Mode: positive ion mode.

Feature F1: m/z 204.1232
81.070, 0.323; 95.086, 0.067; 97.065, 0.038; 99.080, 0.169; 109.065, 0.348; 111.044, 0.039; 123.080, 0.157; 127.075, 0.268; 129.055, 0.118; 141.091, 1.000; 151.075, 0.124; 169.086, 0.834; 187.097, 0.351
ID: Likely formula C9H14O4 ([M+NH4]+, ion C9H18NO4+). (p = 0.94). tR 147 s.

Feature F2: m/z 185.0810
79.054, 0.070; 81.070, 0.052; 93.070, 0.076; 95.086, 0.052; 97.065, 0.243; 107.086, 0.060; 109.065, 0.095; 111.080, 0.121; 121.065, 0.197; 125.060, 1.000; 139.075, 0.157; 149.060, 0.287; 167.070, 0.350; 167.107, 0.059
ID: Assigned ions: 167.070 C9H11O3+, 149.060 C9H9O2+, 125.060 C7H9O2+. Level 3: related to the [M+H]+ ion of Hydroxyphenyllactic acid, O=C(O)C(O)Cc1ccc(O)cc1, with +H2 (+2.0157 Da). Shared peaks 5, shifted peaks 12. Formula C9H12O4, [M+H]+. The formula is firmer than the structure. tR 147 s.

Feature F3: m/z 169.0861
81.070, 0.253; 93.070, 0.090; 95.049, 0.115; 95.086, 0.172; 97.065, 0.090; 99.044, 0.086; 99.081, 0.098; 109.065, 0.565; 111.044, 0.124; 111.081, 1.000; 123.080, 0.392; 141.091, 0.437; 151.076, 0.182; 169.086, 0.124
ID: Peaks explained: 141.091 C8H13O2+, 111.081 C7H11O+, 109.065 C7H9O+. Composition C9H13O3+; not identified further. (p = 1.00). tR 147 s.

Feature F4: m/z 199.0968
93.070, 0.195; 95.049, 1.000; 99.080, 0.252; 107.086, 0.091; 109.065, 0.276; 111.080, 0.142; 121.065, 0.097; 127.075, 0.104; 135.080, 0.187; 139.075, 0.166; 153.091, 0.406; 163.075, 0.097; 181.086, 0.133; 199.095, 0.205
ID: Assigned ions: 153.091 C9H13O2+, 109.065 C7H9O+, 99.080 C6H11O+, 95.049 C6H7O+. Likely formula C10H14O4 ([M+H]+, ion C10H15O4+). (p = 0.85). tR 147 s.

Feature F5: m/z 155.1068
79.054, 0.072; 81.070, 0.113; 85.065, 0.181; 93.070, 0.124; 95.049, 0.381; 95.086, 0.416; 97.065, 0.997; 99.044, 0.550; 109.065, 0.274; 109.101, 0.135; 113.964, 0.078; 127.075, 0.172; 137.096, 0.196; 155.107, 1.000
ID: Likely formula C9H14O2 ([M+H]+, ion C9H15O2+). (p = 0.96). tR 149 s.
Structure candidates for C9H14O2 [M+H]+, most likely first: 4-Oxo-2-nonenal, CCCCCC(=O)C=CC=O (9%); 3Z-Nonen-2,5-dione, CCCCC(=O)C=CC(C)=O (6%); 5-pentyl-3H-furan-2-one, CCCCCC1=CCC(=O)O1 (5%); (5-butylfuran-2-yl)methanol, CCCCc1ccc(CO)o1 (3%); not listed (77%)

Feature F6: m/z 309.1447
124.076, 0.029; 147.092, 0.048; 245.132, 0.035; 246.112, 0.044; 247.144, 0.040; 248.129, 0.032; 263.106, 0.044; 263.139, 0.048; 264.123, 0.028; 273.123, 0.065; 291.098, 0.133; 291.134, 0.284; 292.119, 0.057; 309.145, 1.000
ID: Fragments: 291.134 C15H19N2O4+, 273.123 C15H17N2O3+. Composition C15H21N2O5+; not identified further. (p = 0.99). tR 149 s.

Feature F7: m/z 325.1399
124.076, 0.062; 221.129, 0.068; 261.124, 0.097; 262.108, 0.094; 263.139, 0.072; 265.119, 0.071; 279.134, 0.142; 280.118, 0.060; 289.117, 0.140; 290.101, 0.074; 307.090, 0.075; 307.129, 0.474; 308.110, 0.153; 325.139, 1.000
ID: Composition C15H21N2O6+; not identified further. (p = 0.99). tR 149 s.

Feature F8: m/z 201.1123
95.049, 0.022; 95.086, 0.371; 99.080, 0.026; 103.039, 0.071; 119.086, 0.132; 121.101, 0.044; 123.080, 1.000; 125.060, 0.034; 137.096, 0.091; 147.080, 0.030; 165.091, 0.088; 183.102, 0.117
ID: Composition C10H17O4+; not identified further. (p = 0.99). tR 150 s.

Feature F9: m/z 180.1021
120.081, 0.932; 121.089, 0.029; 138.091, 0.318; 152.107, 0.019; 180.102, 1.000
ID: Composition C10H14NO2+; not identified further. (p = 1.00). tR 150 s.

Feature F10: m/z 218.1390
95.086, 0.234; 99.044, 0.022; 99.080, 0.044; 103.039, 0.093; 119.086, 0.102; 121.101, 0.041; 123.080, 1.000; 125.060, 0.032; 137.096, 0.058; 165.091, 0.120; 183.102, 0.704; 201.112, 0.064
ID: Composition C10H20NO4+; not identified further. (p = 1.00). tR 151 s.

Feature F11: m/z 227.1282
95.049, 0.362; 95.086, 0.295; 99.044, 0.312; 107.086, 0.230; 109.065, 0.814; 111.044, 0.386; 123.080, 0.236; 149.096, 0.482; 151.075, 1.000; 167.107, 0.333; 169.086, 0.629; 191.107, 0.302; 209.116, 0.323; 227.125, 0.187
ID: Main product ions: 169.086 C9H13O3+, 151.075 C9H11O2+, 109.065 C7H9O+. Composition C12H19O4+; not identified further. (p = 1.00). tR 152 s.

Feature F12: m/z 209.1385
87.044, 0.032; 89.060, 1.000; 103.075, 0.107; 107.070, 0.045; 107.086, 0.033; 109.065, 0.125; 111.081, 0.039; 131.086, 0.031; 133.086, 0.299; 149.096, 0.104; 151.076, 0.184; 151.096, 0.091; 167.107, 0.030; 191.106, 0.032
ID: Likely formula C9H20O5 ([M+H]+, ion C9H21O5+). Class: Organooxygen compounds. (p = 0.98). tR 153 s.

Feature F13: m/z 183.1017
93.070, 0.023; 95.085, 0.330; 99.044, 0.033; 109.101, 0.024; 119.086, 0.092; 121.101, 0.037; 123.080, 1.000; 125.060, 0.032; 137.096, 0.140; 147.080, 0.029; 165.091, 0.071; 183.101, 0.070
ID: Composition C10H15O3+; not identified further. (p = 1.00). tR 154 s.

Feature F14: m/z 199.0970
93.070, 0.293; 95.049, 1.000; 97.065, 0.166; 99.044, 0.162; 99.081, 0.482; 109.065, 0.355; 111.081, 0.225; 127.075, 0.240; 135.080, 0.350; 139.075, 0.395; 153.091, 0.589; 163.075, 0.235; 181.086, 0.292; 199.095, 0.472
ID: Fragments: 153.091 C9H13O2+, 139.075 C8H11O2+, 109.065 C7H9O+, 99.081 C6H11O+, 95.049 C6H7O+, 93.070 C7H9+. Likely formula C10H14O4 ([M+H]+, ion C10H15O4+). (p = 0.85). tR 155 s.

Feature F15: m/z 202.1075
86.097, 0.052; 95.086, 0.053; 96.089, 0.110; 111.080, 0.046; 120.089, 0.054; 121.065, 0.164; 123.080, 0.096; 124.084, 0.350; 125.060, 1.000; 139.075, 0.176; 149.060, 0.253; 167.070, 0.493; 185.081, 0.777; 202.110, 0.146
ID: Composition C9H16NO4+; not identified further. (p = 1.00). tR 155 s.

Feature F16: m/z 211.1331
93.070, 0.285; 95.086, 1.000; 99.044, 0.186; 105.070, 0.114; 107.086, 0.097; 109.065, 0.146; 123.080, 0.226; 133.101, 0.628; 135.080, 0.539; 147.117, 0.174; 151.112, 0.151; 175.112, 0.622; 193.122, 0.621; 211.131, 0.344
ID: Main product ions: 193.122 C12H17O2+, 175.112 C12H15O+, 95.086 C7H11+, 93.070 C7H9+. Likely formula C12H18O3 ([M+H]+, ion C12H19O3+). (p = 0.81). tR 159 s.

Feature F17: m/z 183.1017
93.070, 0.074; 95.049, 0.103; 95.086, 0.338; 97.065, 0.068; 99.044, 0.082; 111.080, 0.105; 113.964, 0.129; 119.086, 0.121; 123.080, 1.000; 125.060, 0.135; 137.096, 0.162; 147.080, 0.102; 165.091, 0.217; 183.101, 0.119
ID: Composition C10H15O3+; not identified further. (p = 1.00). tR 160 s.

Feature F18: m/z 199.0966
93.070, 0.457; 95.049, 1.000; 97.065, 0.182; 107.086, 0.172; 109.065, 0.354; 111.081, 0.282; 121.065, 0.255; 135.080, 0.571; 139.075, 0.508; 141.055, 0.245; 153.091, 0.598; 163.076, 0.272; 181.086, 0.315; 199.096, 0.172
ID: Likely formula C10H14O4 ([M+H]+, ion C10H15O4+). (p = 0.86). tR 161 s.

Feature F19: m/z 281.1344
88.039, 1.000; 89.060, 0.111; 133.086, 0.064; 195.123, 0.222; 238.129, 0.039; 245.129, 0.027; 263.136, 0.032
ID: Main product ions: 195.123 C8H19O5+, 88.039 C3H6NO2+. Likely formula C10H20N2O7 ([M+H]+, ion C10H21N2O7+). Class: Carboxylic acids and derivatives. (p = 0.96). tR 161 s.
Structure candidates for C10H20N2O7 [M+H]+, most likely first: 2-[2-[2-(2-carbamoyloxyethoxy)ethoxy]ethoxy]ethyl carbamate, NC(=O)OCCOCCOCCOCCOC(N)=O (35%); NC(=O)NC(=O)OCCOCCOCCOCCO (in silico) (12%); not listed (53%)

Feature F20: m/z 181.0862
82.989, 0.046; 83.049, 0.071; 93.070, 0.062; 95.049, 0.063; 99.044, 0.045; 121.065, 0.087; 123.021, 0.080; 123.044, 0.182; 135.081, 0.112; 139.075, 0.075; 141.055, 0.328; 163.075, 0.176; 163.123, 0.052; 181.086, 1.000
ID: Assigned ions: 163.075 C10H11O2+, 141.055 C7H9O3+, 139.075 C8H11O2+, 123.044 C7H7O2+, 121.065 C8H9O+, 83.049 C5H7O+. Composition C10H13O3+; not identified further. (p = 1.00). tR 163 s.

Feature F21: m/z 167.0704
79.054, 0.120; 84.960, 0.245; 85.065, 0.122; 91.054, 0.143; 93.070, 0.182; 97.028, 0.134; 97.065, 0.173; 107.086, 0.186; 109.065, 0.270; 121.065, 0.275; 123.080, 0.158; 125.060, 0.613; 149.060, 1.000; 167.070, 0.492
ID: Composition C9H11O3+; not identified further. (p = 1.00). tR 164 s.

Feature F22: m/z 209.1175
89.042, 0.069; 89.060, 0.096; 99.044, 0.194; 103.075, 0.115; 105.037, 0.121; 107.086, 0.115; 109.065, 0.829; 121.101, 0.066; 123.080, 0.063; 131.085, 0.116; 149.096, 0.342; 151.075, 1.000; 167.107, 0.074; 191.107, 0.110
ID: Fragments: 151.075 C9H11O2+, 109.065 C7H9O+. Composition C12H17O3+; not identified further. (p = 1.00). tR 164 s.

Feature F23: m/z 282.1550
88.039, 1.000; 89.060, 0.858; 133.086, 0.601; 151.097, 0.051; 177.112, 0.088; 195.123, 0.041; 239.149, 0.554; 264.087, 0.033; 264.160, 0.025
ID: Composition C11H24NO7+; not identified further. Class: Carboxylic acids and derivatives. (p = 1.00). tR 165 s.

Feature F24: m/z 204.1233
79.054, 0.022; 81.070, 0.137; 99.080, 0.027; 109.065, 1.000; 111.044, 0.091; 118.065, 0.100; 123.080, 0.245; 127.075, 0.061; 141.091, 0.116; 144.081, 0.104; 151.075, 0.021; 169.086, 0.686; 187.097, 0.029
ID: Composition C9H18NO4+; not identified further. Class: Lactones. (p = 1.00). tR 165 s.

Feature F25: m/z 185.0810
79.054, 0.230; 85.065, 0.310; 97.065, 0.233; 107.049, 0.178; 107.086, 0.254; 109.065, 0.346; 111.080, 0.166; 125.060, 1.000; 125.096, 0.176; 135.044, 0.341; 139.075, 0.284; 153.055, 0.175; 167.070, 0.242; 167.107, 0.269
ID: Composition C9H13O4+; not identified further. (p = 1.00). tR 166 s.

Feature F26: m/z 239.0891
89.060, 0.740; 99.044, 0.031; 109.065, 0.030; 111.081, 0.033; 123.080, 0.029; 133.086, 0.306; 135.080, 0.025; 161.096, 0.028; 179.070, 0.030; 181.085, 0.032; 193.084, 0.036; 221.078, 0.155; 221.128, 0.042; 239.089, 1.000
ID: Likely formula C10H16O5 ([M+Na]+, ion C10H16NaO5+). (p = 0.92). tR 169 s.

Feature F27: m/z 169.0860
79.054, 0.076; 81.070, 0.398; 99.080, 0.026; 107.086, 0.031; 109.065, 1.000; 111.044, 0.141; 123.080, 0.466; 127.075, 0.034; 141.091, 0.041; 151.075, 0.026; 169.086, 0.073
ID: Composition C9H13O3+; not identified further. (p = 1.00). tR 170 s.

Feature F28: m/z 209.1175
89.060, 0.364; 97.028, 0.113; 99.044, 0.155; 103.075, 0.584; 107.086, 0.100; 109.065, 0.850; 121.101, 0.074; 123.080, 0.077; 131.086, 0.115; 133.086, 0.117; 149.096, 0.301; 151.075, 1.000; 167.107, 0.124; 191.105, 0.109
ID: Composition C12H17O3+; not identified further. (p = 1.00). tR 170 s.

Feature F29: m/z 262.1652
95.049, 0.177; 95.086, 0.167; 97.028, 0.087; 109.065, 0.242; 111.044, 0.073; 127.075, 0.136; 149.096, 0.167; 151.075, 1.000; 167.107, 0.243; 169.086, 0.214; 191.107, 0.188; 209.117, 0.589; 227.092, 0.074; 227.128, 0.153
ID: Likely formula C12H20O5 ([M+NH4]+, ion C12H24NO5+). (p = 0.99). tR 171 s.

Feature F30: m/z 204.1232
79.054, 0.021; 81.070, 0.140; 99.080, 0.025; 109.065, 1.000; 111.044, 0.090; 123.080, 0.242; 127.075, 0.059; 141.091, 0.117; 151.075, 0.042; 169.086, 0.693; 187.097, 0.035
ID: Composition C9H18NO4+; not identified further. Class: Lactones. (p = 1.00). tR 171 s.

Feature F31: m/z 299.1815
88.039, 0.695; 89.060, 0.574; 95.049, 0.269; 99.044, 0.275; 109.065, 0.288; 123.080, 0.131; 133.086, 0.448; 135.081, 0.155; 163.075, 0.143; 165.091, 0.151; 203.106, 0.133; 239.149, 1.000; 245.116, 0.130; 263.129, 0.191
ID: Composition C11H27N2O7+; not identified further. This ion alone may not settle the call. (p = 0.93). tR 172 s.

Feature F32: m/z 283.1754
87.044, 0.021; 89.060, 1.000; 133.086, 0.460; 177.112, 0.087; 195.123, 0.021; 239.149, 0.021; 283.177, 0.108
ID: [M+H]+ of Hexaethylene glycol (C12H26O7); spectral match. OCCOCCOCCOCCOCCOCCO. Belongs to Organooxygen compounds. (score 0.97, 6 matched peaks). tR 173 s.

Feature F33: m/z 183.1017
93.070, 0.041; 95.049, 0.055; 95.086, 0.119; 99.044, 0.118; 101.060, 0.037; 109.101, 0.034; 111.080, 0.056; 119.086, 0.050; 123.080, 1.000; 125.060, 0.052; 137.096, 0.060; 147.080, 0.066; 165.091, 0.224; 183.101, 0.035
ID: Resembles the [M+H-2H2O]+ spectrum of pantothenic acid (CC(C)(CO)C(O)C(=O)NCCC(=O)O, m/z 184.0968); the precursor differs by +CH -N. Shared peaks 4, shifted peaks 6. That gives C10H15O3+. The scaffold is a hypothesis. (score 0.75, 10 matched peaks). tR 173 s.

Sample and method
Source given for the study: environmental samples
MS platform: Q Exactive
Preparation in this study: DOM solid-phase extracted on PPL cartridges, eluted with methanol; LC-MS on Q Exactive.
Sample: material: seawater dissolved organic matter (PPL extract); setting: water depth 900 m; extract: PPL solid-phase extraction, methanol
Title: DOM - Patagonia Fjord
